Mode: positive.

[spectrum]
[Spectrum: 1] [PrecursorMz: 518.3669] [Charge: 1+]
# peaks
149.0594 : 194 C9H9O2+;
151.0750 : 350 C9H11O2+;
167.0699 : 170 C9H11O3+;
169.0491 : 530 C8H9O4+;
169.0855 : 139 C9H13O3+;
179.0697 : 108 C10H11O3+;
195.0648 : 618 C10H11O4+;
197.0804 : 351 C10H13O4+;
213.0752 : 234 C10H13O5+;
223.0596 : 387 C11H11O5+;
241.0701 : 999 C11H13O6+;
251.1269 : 129 C14H19O4+;
297.1324 : 384;
427.2675 : 158
Interpretation: Likely formula C27H48O8 ([M+NH4]+, ion C27H52NO8+). (p = 0.94). Retention 8.6 min.

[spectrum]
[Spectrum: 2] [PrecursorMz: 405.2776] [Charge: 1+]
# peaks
57.0700 : 106 C4H9+;
69.0698 : 501 C5H9+;
83.0853 : 168 C6H11+;
95.0853 : 83 C7H11+;
137.1322 : 87 C10H17+;
223.1111 : 110 C16H15O+;
225.1265 : 83 C16H17O+;
237.1267 : 188 C17H17O+;
263.1422 : 160 C19H19O+;
277.1579 : 221 C20H21O+;
279.1372 : 114 C19H19O2+;
280.1448 : 231 C19H20O2+•;
281.1522 : 146 C19H21O2+;
405.2774 : 999 C28H37O2+ precursor
Interpretation: Ion formula probably C28H37O2+. (p = 0.55). Retention 8.6 min.

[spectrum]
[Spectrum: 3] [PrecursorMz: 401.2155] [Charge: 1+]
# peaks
71.0854 : 847 C5H11+;
81.0333 : 72 C5H5O+;
99.0439 : 23;
99.0802 : 999 C6H11O+;
100.0836 : 41;
103.0387 : 25;
109.0282 : 159 C6H5O2+;
127.0387 : 383 C6H7O3+;
145.1009 : 33;
169.0491 : 38;
196.0964 : 30;
200.0915 : 25;
201.1631 : 70 C15H21+;
285.1326 : 78 C14H21O6+
Interpretation: Likely formula C20H32O8 ([M+H]+, ion C20H33O8+). (p = 0.74). Retention 8.6 min.

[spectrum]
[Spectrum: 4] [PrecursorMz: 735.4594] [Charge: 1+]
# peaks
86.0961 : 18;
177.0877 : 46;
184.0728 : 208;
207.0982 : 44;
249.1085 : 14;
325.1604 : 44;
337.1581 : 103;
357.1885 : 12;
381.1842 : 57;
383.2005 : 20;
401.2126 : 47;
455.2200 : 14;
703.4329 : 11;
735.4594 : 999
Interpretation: Unknown. Retention 8.7 min.

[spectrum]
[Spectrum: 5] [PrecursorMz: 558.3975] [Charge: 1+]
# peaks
67.0541 : 472 C5H7+;
69.0697 : 398 C5H9+;
81.0697 : 590 C6H9+;
83.0855 : 271 C6H11+;
93.0698 : 285 C7H9+;
95.0852 : 999 C7H11+;
107.0853 : 282 C8H11+;
109.1009 : 458 C8H13+;
121.1004 : 328 C9H13+;
181.0488 : 479 C9H9O4+;
207.0644 : 294 C11H11O4+;
209.0790 : 319;
253.0697 : 473 C12H13O6+;
263.1263 : 345 C15H19O4+
Interpretation: Likely formula C30H52O8 ([M+NH4]+, ion C30H56NO8+). (p = 0.91). Retention 8.8 min.

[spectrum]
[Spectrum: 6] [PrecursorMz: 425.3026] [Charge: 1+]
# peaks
57.0700 : 186 C4H9+;
69.0697 : 999 C5H9+;
81.0697 : 138 C6H9+;
83.0852 : 263 C6H11+;
95.0853 : 158 C7H11+;
107.0852 : 105 C8H11+;
109.1008 : 116 C8H13+;
125.1323 : 101;
161.0955 : 80 C11H13O+;
227.1422 : 85;
255.1738 : 89;
283.1691 : 104;
397.3081 : 76;
407.2996 : 151
Interpretation: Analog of Ergosterol peroxide (CC(C)C(C)C=CC(C)C1CCC2C1(C)CCC1C23C=CC2(CC(O)CCC12C)OO3); mass difference -4.0313, -H4. Formula C28H40O3, [M+H]+. The scaffold is a hypothesis. Retention 8.8 min.

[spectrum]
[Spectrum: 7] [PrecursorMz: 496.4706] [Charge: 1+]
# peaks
57.0701 : 75 C4H9+;
62.0602 : 274 C2H8NO+;
85.0646 : 127 C5H9O+;
102.0912 : 283 C5H12NO+;
123.1165 : 67 C9H15+;
177.1632 : 127 C13H21+;
259.2414 : 219 C19H31+;
331.2627 : 60;
339.3246 : 703 C22H43O2+;
340.3271 : 81;
356.3515 : 140 C22H46NO2+;
396.3823 : 996 C25H50NO2+;
397.3872 : 139;
496.4702 : 999 C31H62NO3+ precursor
Interpretation: Likely formula C31H61NO3 ([M+H]+, ion C31H62NO3+). (p = 0.90). Retention 8.9 min.
Structure candidates for C31H61NO3 [M+H]+, most likely first: CCCCCCCCCCCCCCCCCCCC(=O)OCCN1C(C)(C)CC(O)CC1(C)C (in silico), p=0.15 | other, p=0.85

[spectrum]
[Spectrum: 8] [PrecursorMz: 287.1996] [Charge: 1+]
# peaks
69.0334 : 62 C4H5O+;
95.0853 : 62 C7H11+;
107.0854 : 54 C8H11+;
109.1009 : 83 C8H13+;
113.0594 : 999 C6H9O2+;
145.1006 : 88 C11H13+;
173.0958 : 67 C12H13O+;
191.1063 : 119 C12H15O2+;
211.1478 : 58 C16H19+;
229.1581 : 376 C16H21O+;
241.1947 : 80 C18H25+;
251.1788 : 107 C19H23+;
269.1893 : 305 C19H25O+;
287.1998 : 740 C19H27O2+ precursor
Interpretation: Ion formula C19H27O2+; adduct and structure open. (p = 1.00). Retention 8.9 min.

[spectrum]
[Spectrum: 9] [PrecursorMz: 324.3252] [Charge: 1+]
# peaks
57.0701 : 145 C4H9+;
62.0601 : 999 C2H8NO+;
67.0542 : 107 C5H7+;
69.0698 : 217 C5H9+;
71.0854 : 102 C5H11+;
81.0697 : 203 C6H9+;
83.0853 : 219 C6H11+;
95.0853 : 211 C7H11+;
97.1010 : 194 C7H13+;
109.1009 : 124 C8H13+;
121.1009 : 98 C9H13+;
135.1165 : 95 C10H15+;
284.2940 : 98 C18H38NO+;
324.3260 : 252 C21H42NO+ precursor
Interpretation: Ion formula C21H42NO+; adduct and structure open. (p = 0.99). Retention 9.0 min.

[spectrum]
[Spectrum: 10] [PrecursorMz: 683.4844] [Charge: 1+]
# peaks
81.0697 : 267 C6H9+;
95.0853 : 281 C7H11+;
109.1009 : 354 C8H13+;
119.0852 : 238 C9H11+;
121.1008 : 217 C9H13+;
123.0436 : 216 C7H7O2+;
147.1163 : 194 C11H15+;
177.0878 : 974 C9H14NaO2+;
189.1632 : 428 C14H21+;
207.0983 : 571 C10H16NaO3+;
311.1994 : 219 C21H27O2+;
329.2101 : 475 C21H29O3+;
337.2725 : 999 C21H37O3+;
683.4779 : 242 C40H68NaO7+ precursor
Interpretation: Ion formula C40H68NaO7+; adduct and structure open. This ion alone may not settle the call. (p = 0.94). Retention 9.2 min.

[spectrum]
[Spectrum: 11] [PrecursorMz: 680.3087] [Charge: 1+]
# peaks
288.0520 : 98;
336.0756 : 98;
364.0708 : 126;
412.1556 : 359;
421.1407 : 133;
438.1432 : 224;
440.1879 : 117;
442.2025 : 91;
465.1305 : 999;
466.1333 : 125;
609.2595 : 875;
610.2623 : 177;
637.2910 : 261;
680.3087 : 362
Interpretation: Unknown. Retention 9.3 min.

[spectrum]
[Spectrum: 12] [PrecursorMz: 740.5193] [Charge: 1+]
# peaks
67.0542 : 45 C5H7+;
69.0698 : 41 C5H9+;
81.0697 : 62 C6H9+;
83.0853 : 31;
95.0853 : 58 C7H11+;
97.1009 : 20;
109.1009 : 27;
306.2782 : 999 C20H36NO+;
307.2815 : 109;
337.2726 : 280 C21H37O3+;
338.2761 : 32;
599.5016 : 20
Interpretation: [M+H]+ of C41H74NO8P: LNAPE 18:2/N-18:2, CCCCCC=CCC=CCCCCCCCC(=O)NCCOP(=O)(O)OCC(O)COC(=O)CCCCCCCC=CCC=CCCCCC, or an isomer much like it. (p = 0.95). Retention 9.3 min.
Structure candidates for C41H74NO8P [M+H]+, most likely first: LNAPE 18:2/N-18:2, CCCCCC=CCC=CCCCCCCCC(=O)NCCOP(=O)(O)OCC(O)COC(=O)CCCCCCCC=CCC=CCCCCC, p=0.45 | other, p=0.55

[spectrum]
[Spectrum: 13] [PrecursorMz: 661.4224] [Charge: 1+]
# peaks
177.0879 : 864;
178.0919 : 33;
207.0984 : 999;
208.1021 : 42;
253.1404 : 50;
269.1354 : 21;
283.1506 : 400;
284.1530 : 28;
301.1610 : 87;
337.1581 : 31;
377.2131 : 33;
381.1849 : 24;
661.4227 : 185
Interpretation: Unassigned. Retention 9.4 min.

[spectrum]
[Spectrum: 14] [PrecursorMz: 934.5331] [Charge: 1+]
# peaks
71.0854 : 473 C5H11+;
81.0333 : 78 C5H5O+;
95.0854 : 28;
97.0282 : 48 C5H5O2+;
99.0802 : 999 C6H11O+;
100.0835 : 35;
109.0282 : 885 C6H5O2+;
127.0386 : 416 C6H7O3+;
139.0386 : 53 C7H7O3+;
169.0491 : 283 C8H9O4+;
225.1116 : 57 C12H17O4+;
267.1221 : 45 C14H19O5+;
285.1325 : 136 C14H21O6+;
341.1944 : 33
Interpretation: Likely formula C46H76O18 ([M+NH4]+, ion C46H80NO18+). (p = 0.90). Retention 9.4 min.

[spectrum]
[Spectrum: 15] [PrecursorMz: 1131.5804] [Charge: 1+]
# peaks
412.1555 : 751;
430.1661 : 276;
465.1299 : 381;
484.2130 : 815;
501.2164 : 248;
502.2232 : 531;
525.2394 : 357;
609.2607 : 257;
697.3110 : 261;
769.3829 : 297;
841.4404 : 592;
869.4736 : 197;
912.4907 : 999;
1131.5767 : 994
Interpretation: Unknown. Retention 10.0 min.

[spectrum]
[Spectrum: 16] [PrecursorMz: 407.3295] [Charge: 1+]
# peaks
57.0700 : 200 C4H9+;
69.0698 : 999 C5H9+;
81.0697 : 306 C6H9+;
83.0853 : 360 C6H11+;
137.1322 : 177 C10H17+;
154.0494 : 165;
157.1008 : 171 C12H13+;
199.1476 : 169 C15H19+;
249.1630 : 182 C19H21+;
250.1708 : 411 C19H22+•;
251.1781 : 266 C19H23+;
349.2878 : 242 C26H37+;
375.3033 : 576 C28H39+;
407.3304 : 387 C29H43O+ precursor
Interpretation: Ion formula C29H43O+; adduct and structure open. (p = 0.97). Retention 10.1 min.
Structure candidates for C29H46O3 [M+H-2H2O]+, most likely first: COC1C=C2C(=CCC3(C)C2CCC3C(C)C=CC(C)C(C)C)C2(C)CCC(O)CC12O, p=0.22 | COC1C2=C3CCC(C(C)C=CC(C)C(C)C)C3(C)CCC2C2(C)CCC(O)CC23OC13, p=0.08 | other, p=0.70

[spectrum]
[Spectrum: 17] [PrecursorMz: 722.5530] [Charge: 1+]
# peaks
67.0542 : 703 C5H7+;
69.0698 : 221 C5H9+;
81.0697 : 551 C6H9+;
83.0853 : 261 C6H11+;
93.0697 : 300 C7H9+;
95.0853 : 310 C7H11+;
109.1009 : 869 C8H13+;
149.1321 : 340 C11H17+;
163.0385 : 944 C9H7O3+;
173.1169 : 285 C9H17O3+;
306.2783 : 296 C20H36NO+;
423.2728 : 999 C24H39O6+;
493.3876 : 820 C30H53O5+;
533.4183 : 715 C33H57O5+
Interpretation: Ion formula C42H76NO8+; adduct and structure open. (p = 0.93). Retention 10.2 min.

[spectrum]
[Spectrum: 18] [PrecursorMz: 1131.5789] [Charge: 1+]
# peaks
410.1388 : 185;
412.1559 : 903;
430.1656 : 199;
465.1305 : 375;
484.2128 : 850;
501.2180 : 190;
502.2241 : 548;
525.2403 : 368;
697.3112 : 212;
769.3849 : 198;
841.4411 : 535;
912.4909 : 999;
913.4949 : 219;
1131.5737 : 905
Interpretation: No annotation. Retention 10.2 min.

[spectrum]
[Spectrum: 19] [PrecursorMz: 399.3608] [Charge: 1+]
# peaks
73.0281 : 175;
81.0696 : 137 C6H9+;
95.0853 : 161 C7H11+;
97.0646 : 947 C6H9O+;
105.0695 : 142 C8H9+;
109.0646 : 999 C7H9O+;
109.1009 : 143 C8H13+;
145.1011 : 181 C11H13+;
159.1165 : 118 C12H15+;
168.1017 : 140;
200.0912 : 261;
201.1633 : 309 C15H21+;
214.1069 : 190;
399.3605 : 841 C28H47O+ precursor
Interpretation: Likely formula C28H46O ([M+H]+, ion C28H47O+). (p = 0.98). Retention 10.6 min.

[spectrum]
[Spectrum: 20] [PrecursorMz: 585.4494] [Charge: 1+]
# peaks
67.0542 : 106 C5H7+;
95.0489 : 110 C6H7O+;
109.1010 : 999 C8H13+;
119.0853 : 135 C9H11+;
123.0437 : 132 C7H7O2+;
133.1009 : 111 C10H13+;
141.0543 : 146 C7H9O3+;
145.1009 : 144 C11H13+;
147.1164 : 182 C11H15+;
187.1478 : 122 C14H19+;
189.1633 : 147 C14H21+;
247.1320 : 124 C15H19O3+;
311.1997 : 170 C21H27O2+;
329.2102 : 480 C21H29O3+
Interpretation: Ion formula probably C37H61O5+. (p = 0.81). Retention 10.6 min.

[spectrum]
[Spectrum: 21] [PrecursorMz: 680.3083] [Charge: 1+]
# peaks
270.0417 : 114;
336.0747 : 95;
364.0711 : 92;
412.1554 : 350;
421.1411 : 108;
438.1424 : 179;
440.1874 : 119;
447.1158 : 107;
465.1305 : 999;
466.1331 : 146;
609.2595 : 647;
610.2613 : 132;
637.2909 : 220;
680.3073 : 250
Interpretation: No confident match or formula. Retention 10.7 min.

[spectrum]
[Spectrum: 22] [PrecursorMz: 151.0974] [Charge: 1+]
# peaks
67.0291 : 119 C3H3N2+;
68.0494 : 135 C4H6N+;
69.0446 : 179 C3H5N2+;
83.0601 : 140 C4H7N2+;
88.0040 : 304;
97.0093 : 213;
109.0759 : 242 C6H9N2+;
110.0599 : 167;
110.0710 : 718 C5H8N3+;
111.0199 : 678;
111.0789 : 689;
124.0865 : 215 C6H10N3+;
134.0708 : 200 C7H8N3+;
151.0973 : 999 C7H11N4+ precursor
Interpretation: Ion formula C7H11N4+; adduct and structure open. (p = 0.91). Retention 11.1 min.

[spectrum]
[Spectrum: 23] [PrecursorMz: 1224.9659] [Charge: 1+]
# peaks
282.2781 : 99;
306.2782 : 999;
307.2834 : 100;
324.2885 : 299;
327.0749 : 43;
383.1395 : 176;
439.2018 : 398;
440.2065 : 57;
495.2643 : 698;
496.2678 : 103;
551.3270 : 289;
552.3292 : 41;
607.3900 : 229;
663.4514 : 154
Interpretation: No confident match or formula. Retention 11.4 min.

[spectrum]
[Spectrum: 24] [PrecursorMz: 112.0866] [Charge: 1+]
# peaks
54.0340 : 88 C3H4N+;
56.0497 : 19;
58.0652 : 26 C3H8N+;
68.0494 : 75 C4H6N+;
69.0334 : 93;
69.0445 : 15;
70.0650 : 197 C4H8N+;
71.0602 : 144 C3H7N2+;
83.0601 : 605 C4H7N2+;
85.0758 : 60 C4H9N2+;
94.0648 : 23;
95.0601 : 88 C5H7N2+;
96.0805 : 64;
112.0867 : 999 C5H10N3+ precursor
Interpretation: Likely formula C5H9N3 ([M+H]+, ion C5H10N3+). (p = 0.92). Retention 11.9 min.

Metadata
Sample origin: Alternaria
Mass spectrometer: Q Exactive
Extract: ethyl acetate
Material: fungal culture extract
Method: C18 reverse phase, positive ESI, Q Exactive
Time: 3 weeks
Project: Chemical and Genetic Fungal Diversity
